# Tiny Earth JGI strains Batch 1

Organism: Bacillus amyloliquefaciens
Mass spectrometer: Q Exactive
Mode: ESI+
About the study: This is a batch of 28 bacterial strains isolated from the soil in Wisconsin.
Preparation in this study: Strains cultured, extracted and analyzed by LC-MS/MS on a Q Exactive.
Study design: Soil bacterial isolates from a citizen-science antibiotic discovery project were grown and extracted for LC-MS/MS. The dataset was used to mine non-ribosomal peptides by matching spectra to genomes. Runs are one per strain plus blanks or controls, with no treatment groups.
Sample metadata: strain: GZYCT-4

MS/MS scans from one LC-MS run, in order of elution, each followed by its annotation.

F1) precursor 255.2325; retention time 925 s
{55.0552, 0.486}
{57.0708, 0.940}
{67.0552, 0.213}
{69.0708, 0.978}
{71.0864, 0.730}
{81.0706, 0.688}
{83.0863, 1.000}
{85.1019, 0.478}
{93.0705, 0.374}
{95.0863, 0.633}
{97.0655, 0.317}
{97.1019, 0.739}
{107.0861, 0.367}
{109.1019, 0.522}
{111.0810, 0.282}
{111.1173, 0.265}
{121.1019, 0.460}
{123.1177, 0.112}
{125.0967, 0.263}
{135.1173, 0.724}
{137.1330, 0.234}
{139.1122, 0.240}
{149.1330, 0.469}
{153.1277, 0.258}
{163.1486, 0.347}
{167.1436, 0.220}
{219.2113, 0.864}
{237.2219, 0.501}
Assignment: Composition C16H31O2+; not identified further.
Peak assignments: m/z 237.2219 C16H29O+ (loss of H2O); m/z 219.2113 C16H27+ (loss of 2 H2O); m/z 167.1436 C11H19O+ (loss of C5H12O); m/z 153.1277 C10H17O+; m/z 139.1122 C9H15O+; m/z 137.1330 C10H17+; m/z 135.1173 C10H15+; m/z 125.0967 C8H13O+; m/z 123.1177 C9H15+; m/z 121.1019 C9H13+; m/z 111.1173 C8H15+; m/z 111.0810 C7H11O+; m/z 109.1019 C8H13+; m/z 107.0861 C8H11+; m/z 97.1019 C7H13+; m/z 97.0655 C6H9O+; m/z 95.0863 C7H11+; m/z 93.0705 C7H9+; m/z 85.1019 C6H13+; m/z 83.0863 C6H11+; m/z 81.0706 C6H9+; m/z 71.0864 C5H11+; m/z 69.0708 C5H9+; m/z 67.0552 C5H7+; m/z 57.0708 C4H9+; m/z 55.0552 C4H7+

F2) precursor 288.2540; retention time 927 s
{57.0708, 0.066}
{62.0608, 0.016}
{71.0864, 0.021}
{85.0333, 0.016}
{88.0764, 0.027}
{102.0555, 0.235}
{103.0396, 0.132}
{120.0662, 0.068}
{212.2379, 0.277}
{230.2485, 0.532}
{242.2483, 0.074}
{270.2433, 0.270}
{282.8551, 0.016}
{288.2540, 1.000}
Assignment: Likely formula C16H33NO3 ([M+H]+, ion C16H34NO3+).
Peak assignments: m/z 288.2540 precursor; m/z 270.2433 C16H32NO2+ (loss of H2O); m/z 242.2483 C15H32NO+ (loss of CH2O2); m/z 230.2485 C14H32NO+ (loss of C2H2O2); m/z 212.2379 C14H30N+ (loss of C2H4O3); m/z 120.0662 C4H10NO3+; m/z 103.0396 C4H7O3+; m/z 102.0555 C4H8NO2+; m/z 88.0764 C4H10NO+; m/z 57.0708 C4H9+

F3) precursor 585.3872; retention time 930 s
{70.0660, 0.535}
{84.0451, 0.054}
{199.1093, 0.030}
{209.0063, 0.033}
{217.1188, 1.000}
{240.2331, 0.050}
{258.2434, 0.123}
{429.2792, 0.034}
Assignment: Not annotated.

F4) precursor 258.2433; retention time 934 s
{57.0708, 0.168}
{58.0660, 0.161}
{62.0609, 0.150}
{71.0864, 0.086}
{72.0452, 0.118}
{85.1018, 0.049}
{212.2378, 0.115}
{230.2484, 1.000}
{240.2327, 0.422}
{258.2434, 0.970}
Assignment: Likely formula C15H31NO2 ([M+H]+, ion C15H32NO2+).
Peak assignments: m/z 258.2434 precursor; m/z 240.2327 C15H30NO+ (loss of H2O); m/z 230.2484 C14H32NO+ (loss of CO); m/z 212.2378 C14H30N+ (loss of CH2O2); m/z 85.1018 C6H13+; m/z 72.0452 C3H6NO+; m/z 71.0864 C5H11+; m/z 62.0609 C2H8NO+; m/z 58.0660 C3H8N+; m/z 57.0708 C4H9+
Candidates for C15H31NO2 [M+H]+, with the chance of each: CCCCCCCCCCCCN(C=O)CCO (in silico), p=20%; none of these, p=80%

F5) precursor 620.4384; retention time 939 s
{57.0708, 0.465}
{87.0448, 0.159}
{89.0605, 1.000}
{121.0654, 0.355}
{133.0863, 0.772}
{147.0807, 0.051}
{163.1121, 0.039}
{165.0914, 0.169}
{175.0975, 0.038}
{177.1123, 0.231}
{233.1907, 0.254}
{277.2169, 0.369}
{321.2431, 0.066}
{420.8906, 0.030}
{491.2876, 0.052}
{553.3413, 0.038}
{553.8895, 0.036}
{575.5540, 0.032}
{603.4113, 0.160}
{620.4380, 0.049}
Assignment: Likely formula C32H58O10 ([M+NH4]+, ion C32H62NO10+).
Peak assignments: m/z 620.4380 precursor; m/z 603.4113 C32H59O10+ (loss of NH3); m/z 491.2876 C24H43O10+; m/z 321.2431 C20H33O3+; m/z 277.2169 C18H29O2+; m/z 233.1907 C16H25O+; m/z 177.1123 C8H17O4+; m/z 165.0914 C10H13O2+; m/z 147.0807 C10H11O+; m/z 133.0863 C6H13O3+; m/z 121.0654 C8H9O+; m/z 89.0605 C4H9O2+; m/z 87.0448 C4H7O2+; m/z 57.0708 C4H9+
Candidates for C32H58O10 [M+NH4]+, with the chance of each: Igepal CA, CC(C)(C)CC(C)(C)c1ccc(OCCOCCOCCOCCOCCOCCOCCOCCOCCO)cc1, p=48%; CCCCCCCCc1ccc(OCCOCCOCCOCCOCCOCCOCCOCCOCCO)cc1, p=10%; none of these, p=42%

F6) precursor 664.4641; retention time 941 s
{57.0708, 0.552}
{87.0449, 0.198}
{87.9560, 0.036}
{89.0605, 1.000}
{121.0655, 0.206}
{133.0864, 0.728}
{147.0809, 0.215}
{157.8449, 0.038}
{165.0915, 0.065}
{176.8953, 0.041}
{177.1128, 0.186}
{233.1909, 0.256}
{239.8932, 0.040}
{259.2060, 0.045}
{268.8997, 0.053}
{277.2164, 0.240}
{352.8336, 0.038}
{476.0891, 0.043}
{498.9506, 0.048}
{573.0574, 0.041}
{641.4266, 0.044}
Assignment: Likely formula C34H62O11 ([M+NH4]+, ion C34H66NO11+).
Peak assignments: m/z 277.2164 C18H29O2+; m/z 259.2060 C18H27O+; m/z 233.1909 C16H25O+; m/z 177.1128 C8H17O4+; m/z 165.0915 C10H13O2+; m/z 147.0809 C10H11O+; m/z 133.0864 C6H13O3+; m/z 121.0655 C8H9O+; m/z 89.0605 C4H9O2+; m/z 87.0449 C4H7O2+; m/z 57.0708 C4H9+
Candidates for C34H62O11 [M+NH4]+, with the chance of each: Oxtoxynol-10, CC(C)(C)CC(C)(C)c1ccc(OCCOCCOCCOCCOCCOCCOCCOCCOCCOCCO)cc1, p=48%; CCCCCCCCc1ccc(OCCOCCOCCOCCOCCOCCOCCOCCOCCOCCO)cc1, p=10%; none of these, p=42%

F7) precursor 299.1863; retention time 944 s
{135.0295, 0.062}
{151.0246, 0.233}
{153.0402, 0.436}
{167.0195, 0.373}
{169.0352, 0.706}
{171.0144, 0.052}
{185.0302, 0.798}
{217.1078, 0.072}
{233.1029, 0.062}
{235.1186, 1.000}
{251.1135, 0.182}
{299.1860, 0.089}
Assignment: No annotation.

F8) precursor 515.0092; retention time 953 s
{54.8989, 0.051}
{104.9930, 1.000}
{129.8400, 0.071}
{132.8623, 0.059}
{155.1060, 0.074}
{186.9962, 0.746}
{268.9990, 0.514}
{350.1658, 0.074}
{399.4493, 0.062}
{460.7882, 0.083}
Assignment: Not annotated.

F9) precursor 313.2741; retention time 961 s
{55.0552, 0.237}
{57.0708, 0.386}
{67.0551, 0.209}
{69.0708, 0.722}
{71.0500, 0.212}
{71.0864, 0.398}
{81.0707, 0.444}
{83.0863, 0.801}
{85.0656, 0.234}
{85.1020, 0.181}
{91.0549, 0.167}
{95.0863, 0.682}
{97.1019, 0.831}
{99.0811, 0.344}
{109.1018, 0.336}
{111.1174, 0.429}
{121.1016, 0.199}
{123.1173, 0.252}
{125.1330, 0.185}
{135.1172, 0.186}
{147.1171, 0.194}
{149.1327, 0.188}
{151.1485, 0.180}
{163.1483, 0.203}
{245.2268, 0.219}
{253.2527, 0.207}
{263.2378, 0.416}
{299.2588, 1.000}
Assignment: Composition C19H37O3+; not identified further. Likely class: Fatty Acyls.
Peak assignments: m/z 299.2588 C18H35O3+ (loss of CH2); m/z 263.2378 C18H31O+ (loss of CH6O2); m/z 253.2527 C17H33O+ (loss of C2H4O2); m/z 245.2268 C18H29+ (loss of CH8O3); m/z 163.1483 C12H19+; m/z 151.1485 C11H19+; m/z 149.1327 C11H17+; m/z 147.1171 C11H15+; m/z 135.1172 C10H15+; m/z 125.1330 C9H17+; m/z 123.1173 C9H15+; m/z 121.1016 C9H13+; m/z 111.1174 C8H15+; m/z 109.1018 C8H13+; m/z 99.0811 C6H11O+; m/z 97.1019 C7H13+; m/z 95.0863 C7H11+; m/z 91.0549 C7H7+; m/z 85.1020 C6H13+; m/z 85.0656 C5H9O+; m/z 83.0863 C6H11+; m/z 81.0707 C6H9+; m/z 71.0864 C5H11+; m/z 71.0500 C4H7O+; m/z 69.0708 C5H9+; m/z 67.0551 C5H7+; m/z 57.0708 C4H9+; m/z 55.0552 C4H7+

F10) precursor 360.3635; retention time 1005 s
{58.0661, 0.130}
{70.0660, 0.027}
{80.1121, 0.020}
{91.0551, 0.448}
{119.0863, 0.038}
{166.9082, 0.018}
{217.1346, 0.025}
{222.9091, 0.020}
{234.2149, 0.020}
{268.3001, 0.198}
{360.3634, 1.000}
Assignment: Cetalkonium, CCCCCCCCCCCCCCCC[N+](C)(C)Cc1ccccc1 or a close isomer (C25H46N, [M]+).
Peak assignments: m/z 360.3634 precursor; m/z 268.3001 C18H38N+ (loss of C7H8); m/z 119.0863 C9H11+; m/z 91.0551 C7H7+; m/z 70.0660 C4H8N+; m/z 58.0661 C3H8N+
Candidates for C25H46N [M]+, with the chance of each: Cetalkonium, CCCCCCCCCCCCCCCC[N+](C)(C)Cc1ccccc1, p=96%; none of these, p=4%

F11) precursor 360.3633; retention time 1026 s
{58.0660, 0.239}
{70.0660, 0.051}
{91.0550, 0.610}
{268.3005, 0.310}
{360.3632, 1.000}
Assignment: Cetalkonium, CCCCCCCCCCCCCCCC[N+](C)(C)Cc1ccccc1 or a close isomer (C25H46N, [M]+). Likely class: Benzene and substituted derivatives.
Peak assignments: m/z 360.3632 precursor; m/z 268.3005 C18H38N+ (loss of C7H8); m/z 91.0550 C7H7+; m/z 70.0660 C4H8N+; m/z 58.0660 C3H8N+
Candidates for C25H46N [M]+, with the chance of each: Cetalkonium, CCCCCCCCCCCCCCCC[N+](C)(C)Cc1ccccc1, p=97%; none of these, p=3%

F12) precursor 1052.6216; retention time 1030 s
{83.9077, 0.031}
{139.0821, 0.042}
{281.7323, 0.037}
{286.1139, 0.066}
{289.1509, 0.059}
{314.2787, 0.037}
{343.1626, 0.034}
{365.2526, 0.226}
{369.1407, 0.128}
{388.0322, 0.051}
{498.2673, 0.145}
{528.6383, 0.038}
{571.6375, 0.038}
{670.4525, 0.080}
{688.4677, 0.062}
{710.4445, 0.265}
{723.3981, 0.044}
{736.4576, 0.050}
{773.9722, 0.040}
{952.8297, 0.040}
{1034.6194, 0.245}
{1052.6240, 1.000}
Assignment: Unknown.

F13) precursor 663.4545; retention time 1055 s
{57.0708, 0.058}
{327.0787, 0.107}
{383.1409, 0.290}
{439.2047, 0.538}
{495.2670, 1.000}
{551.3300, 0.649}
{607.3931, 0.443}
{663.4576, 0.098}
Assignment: [M+H]+, C42H63O4P, CC(C)(C)c1ccc(OP(=O)(Oc2ccc(C(C)(C)C)cc2C(C)(C)C)Oc2ccc(C(C)(C)C)cc2C(C)(C)C)c(C(C)(C)C)c1, Tris(2,4-di-tert-butylphenyl)phosphate [level 2].
Peak assignments: m/z 663.4576 precursor; m/z 607.3931 C38H56O4P+ (loss of C4H8); m/z 551.3300 C34H48O4P+; m/z 495.2670 C30H40O4P+; m/z 439.2047 C26H32O4P+

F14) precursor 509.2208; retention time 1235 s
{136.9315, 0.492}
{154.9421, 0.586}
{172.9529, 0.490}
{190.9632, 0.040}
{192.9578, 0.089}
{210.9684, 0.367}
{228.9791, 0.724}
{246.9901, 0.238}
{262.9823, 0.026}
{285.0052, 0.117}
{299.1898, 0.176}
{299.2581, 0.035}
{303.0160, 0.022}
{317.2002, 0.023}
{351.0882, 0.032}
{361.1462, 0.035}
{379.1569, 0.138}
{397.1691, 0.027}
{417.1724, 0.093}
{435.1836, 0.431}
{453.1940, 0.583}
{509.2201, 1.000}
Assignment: Unassigned.

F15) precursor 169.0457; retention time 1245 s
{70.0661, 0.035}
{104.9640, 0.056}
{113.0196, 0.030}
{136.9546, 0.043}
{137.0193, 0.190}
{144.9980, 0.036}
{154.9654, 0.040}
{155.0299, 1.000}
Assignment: Unknown.

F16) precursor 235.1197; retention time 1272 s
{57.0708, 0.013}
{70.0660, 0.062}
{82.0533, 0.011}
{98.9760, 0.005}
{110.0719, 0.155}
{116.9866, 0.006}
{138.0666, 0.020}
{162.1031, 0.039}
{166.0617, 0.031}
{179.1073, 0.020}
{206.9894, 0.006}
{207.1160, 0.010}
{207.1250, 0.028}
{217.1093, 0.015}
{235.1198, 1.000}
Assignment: Putatively Cyclo(his-pro) (C11H14N4O2, [M+H]+): O=C1NC(Cc2cnc[nH]2)C(=O)N2CCCC12.
Peak assignments: m/z 235.1198 precursor; m/z 217.1093 C11H13N4O+ (loss of H2O); m/z 207.1250 C10H15N4O+ (loss of CO); m/z 166.0617 C7H8N3O2+ (loss of C4H7N); m/z 162.1031 C9H12N3+ (loss of C2H3NO2); m/z 138.0666 C6H8N3O+ (loss of C5H7NO); m/z 110.0719 C5H8N3+; m/z 70.0660 C4H8N+

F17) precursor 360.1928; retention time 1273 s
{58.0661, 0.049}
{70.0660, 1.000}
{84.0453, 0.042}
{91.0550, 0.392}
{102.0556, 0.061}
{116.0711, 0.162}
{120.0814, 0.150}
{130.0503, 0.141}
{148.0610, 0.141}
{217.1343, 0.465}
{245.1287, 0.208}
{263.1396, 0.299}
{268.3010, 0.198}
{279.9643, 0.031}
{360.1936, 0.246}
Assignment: Likely formula C19H25N3O4 ([M+H]+, ion C19H26N3O4+).
Peak assignments: m/z 360.1936 precursor; m/z 263.1396 C14H19N2O3+ (loss of C5H7NO); m/z 245.1287 C14H17N2O2+; m/z 217.1343 C13H17N2O+; m/z 148.0610 C5H10NO4+; m/z 130.0503 C5H8NO3+; m/z 120.0814 C8H10N+; m/z 116.0711 C5H10NO2+; m/z 102.0556 C4H8NO2+; m/z 91.0550 C7H7+; m/z 84.0453 C4H6NO+; m/z 70.0660 C4H8N+; m/z 58.0661 C3H8N+
Candidates for C19H25N3O4 [M+H]+, with the chance of each: Pro-Pro-Phe, O=C(O)C(Cc1ccccc1)NC(=O)C1CCCN1C(=O)C1CCCN1, p=8%; Pro-Phe-Pro, O=C(NC(Cc1ccccc1)C(=O)N1CCCC1C(=O)O)C1CCCN1, p=6%; none of these, p=86%

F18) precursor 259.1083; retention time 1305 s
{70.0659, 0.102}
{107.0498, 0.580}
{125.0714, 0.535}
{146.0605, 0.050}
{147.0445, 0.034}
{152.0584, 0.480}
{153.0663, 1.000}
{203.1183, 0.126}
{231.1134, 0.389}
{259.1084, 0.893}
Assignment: Likely formula C14H14N2O3 ([M+H]+, ion C14H15N2O3+).
Peak assignments: m/z 259.1084 precursor; m/z 231.1134 C13H15N2O2+ (loss of CO); m/z 203.1183 C12H15N2O+ (loss of C2O2); m/z 153.0663 C7H9N2O2+; m/z 152.0584 C7H8N2O2+•; m/z 146.0605 C9H8NO+; m/z 125.0714 C6H9N2O+; m/z 107.0498 C7H7O+; m/z 70.0659 C4H8N+
Candidates for C14H14N2O3 [M+H]+, with the chance of each: O=C1NC(Cc2ccc(O)cc2)C(=O)N2CCC=C12, p=57%; none of these, p=43%

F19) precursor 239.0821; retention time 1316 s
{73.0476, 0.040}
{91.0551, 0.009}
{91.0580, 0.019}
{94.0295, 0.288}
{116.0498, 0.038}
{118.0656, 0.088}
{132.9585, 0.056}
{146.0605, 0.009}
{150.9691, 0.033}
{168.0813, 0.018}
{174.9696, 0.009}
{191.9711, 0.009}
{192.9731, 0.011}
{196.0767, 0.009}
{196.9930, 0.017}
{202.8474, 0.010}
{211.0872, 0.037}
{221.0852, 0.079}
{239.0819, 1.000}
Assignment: Likely formula C14H10N2O2 ([M+H]+, ion C14H11N2O2+).
Peak assignments: m/z 239.0819 precursor; m/z 211.0872 C13H11N2O+ (loss of CO); m/z 168.0813 C12H10N+ (loss of C2HNO2); m/z 118.0656 C8H8N+; m/z 116.0498 C8H6N+; m/z 94.0295 C5H4NO+
Candidates for C14H10N2O2 [M+H]+, with the chance of each: 3-benzylpyrrolo[1,2-a]pyrazine-1,4-dione, O=C1N=C(Cc2ccccc2)C(=O)n2cccc21, p=17%; none of these, p=83%

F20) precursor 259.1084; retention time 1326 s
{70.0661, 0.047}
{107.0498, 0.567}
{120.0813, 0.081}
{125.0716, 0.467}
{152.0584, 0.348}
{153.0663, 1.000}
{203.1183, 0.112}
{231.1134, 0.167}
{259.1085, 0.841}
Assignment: Likely formula C14H14N2O3 ([M+H]+, ion C14H15N2O3+).
Peak assignments: m/z 259.1085 precursor; m/z 231.1134 C13H15N2O2+ (loss of CO); m/z 203.1183 C12H15N2O+ (loss of C2O2); m/z 153.0663 C7H9N2O2+; m/z 152.0584 C7H8N2O2+•; m/z 125.0716 C6H9N2O+; m/z 120.0813 C8H10N+; m/z 107.0498 C7H7O+; m/z 70.0661 C4H8N+
Candidates for C14H14N2O3 [M+H]+, with the chance of each: O=C1NC(Cc2ccc(O)cc2)C(=O)N2CCC=C12, p=57%; none of these, p=43%

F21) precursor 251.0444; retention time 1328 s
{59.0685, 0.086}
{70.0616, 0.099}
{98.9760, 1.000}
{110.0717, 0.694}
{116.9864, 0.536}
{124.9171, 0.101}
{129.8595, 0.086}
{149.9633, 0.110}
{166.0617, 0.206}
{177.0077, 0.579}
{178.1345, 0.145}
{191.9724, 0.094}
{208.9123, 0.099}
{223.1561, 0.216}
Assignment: Unknown.

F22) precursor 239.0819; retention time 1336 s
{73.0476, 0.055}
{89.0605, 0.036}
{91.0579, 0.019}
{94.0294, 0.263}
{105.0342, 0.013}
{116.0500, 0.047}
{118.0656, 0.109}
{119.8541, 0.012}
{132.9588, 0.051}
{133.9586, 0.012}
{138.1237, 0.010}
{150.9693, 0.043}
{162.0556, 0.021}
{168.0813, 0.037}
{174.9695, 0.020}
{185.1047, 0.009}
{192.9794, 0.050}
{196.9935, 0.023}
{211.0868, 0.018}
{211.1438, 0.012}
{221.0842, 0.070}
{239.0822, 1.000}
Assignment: Likely formula C14H10N2O2 ([M+H]+, ion C14H11N2O2+).
Peak assignments: m/z 239.0822 precursor; m/z 211.0868 C13H11N2O+ (loss of CO); m/z 168.0813 C12H10N+ (loss of C2HNO2); m/z 162.0556 C9H8NO2+ (loss of C5H3N); m/z 118.0656 C8H8N+; m/z 116.0500 C8H6N+; m/z 105.0342 C7H5O+; m/z 94.0294 C5H4NO+
Candidates for C14H10N2O2 [M+H]+, with the chance of each: 3-benzylpyrrolo[1,2-a]pyrazine-1,4-dione, O=C1N=C(Cc2ccccc2)C(=O)n2cccc21, p=16%; none of these, p=84%
